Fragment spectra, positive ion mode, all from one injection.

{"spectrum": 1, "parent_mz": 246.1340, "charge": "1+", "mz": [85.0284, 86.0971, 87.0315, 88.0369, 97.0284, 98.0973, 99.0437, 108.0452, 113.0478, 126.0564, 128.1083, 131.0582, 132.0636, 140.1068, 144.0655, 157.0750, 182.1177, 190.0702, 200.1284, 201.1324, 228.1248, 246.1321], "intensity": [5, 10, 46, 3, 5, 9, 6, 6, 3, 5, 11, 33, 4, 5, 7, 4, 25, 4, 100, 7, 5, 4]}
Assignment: Ion formula C11H20NO5+; adduct and structure open. Likely class: Carboxylic acids and derivatives. Estimated probability 0.99. It comes off at 0.9 min.
Structure candidates for C11H19NO5 [M+H]+, most likely first: CC(C)CC(C(=O)O)N1CC(O)CC1C(=O)O: 12%; something else: 88%

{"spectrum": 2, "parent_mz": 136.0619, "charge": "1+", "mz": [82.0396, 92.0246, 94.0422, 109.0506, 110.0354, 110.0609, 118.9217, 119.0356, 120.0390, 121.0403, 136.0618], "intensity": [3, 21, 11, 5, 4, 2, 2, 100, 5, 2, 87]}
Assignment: [M+H]+ of Adenine (C5H5N5); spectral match. c1(N)ncnc2[nH]cnc12. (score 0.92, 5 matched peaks). It comes off at 0.9 min.

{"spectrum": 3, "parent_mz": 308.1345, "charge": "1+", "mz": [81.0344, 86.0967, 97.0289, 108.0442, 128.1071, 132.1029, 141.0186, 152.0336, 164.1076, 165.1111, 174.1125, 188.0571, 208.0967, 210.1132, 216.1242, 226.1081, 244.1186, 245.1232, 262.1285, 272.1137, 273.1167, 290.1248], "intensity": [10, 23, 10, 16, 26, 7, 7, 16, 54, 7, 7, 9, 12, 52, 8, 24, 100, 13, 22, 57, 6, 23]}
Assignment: Likely formula C12H21NO8 ([M+H]+, ion C12H22NO8+). Likely class: Carboxylic acids and derivatives. Estimated probability 0.97. It comes off at 0.9 min.
Structure candidates for C12H21NO8 [M+H]+, most likely first: CC(C)CC(NC(=O)C1OC(O)C(O)C(O)C1O)C(=O)O (in silico): 17%; CC(C)CC(NC(=O)C(O)C(O)C(O)C(O)C=O)C(=O)O (in silico): 4%; something else: 79%

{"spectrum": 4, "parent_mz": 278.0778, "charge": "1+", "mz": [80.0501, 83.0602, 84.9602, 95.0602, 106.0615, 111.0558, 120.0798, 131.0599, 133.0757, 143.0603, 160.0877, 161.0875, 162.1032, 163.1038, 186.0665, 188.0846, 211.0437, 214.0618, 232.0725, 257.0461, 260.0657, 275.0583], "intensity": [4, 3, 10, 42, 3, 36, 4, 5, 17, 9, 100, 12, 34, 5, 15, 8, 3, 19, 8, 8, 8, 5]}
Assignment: Peaks explained: 214.0618 C11H8N3O2+, 162.1032 C9H12N3+, 160.0877 C9H10N3+, 133.0757 C8H9N2+, 111.0558 C5H7N2O+, 95.0602 C5H7N2+. Ion formula probably C12H12N3O5+. Estimated probability 0.68. It comes off at 1.0 min.

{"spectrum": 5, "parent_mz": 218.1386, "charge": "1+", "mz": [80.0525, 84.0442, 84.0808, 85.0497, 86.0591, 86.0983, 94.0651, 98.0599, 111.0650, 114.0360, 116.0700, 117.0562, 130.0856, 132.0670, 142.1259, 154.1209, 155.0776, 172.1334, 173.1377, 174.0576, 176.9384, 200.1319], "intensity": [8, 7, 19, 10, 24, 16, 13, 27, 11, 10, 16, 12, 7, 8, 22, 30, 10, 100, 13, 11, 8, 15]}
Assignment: Fragments: 172.1334 C9H18NO2+, 130.0856 C6H12NO2+, 116.0700 C5H10NO2+, 98.0599 C5H8NO+, 94.0651 C6H8N+, 84.0808 C5H10N+. Ion formula C10H20NO4+; adduct and structure open. Likely class: Carboxylic acids and derivatives. Estimated probability 1.00. It comes off at 1.0 min.

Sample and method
Sample origin: Prevotella buccae
Acquired on: maXis
Time: 72 h anaerobic incubation
Extract: methanol
Method: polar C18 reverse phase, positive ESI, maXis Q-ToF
Medium: fecal culture medium with bile salts
Material: bacterial culture
Strain: Prevotella buccae D17
Title: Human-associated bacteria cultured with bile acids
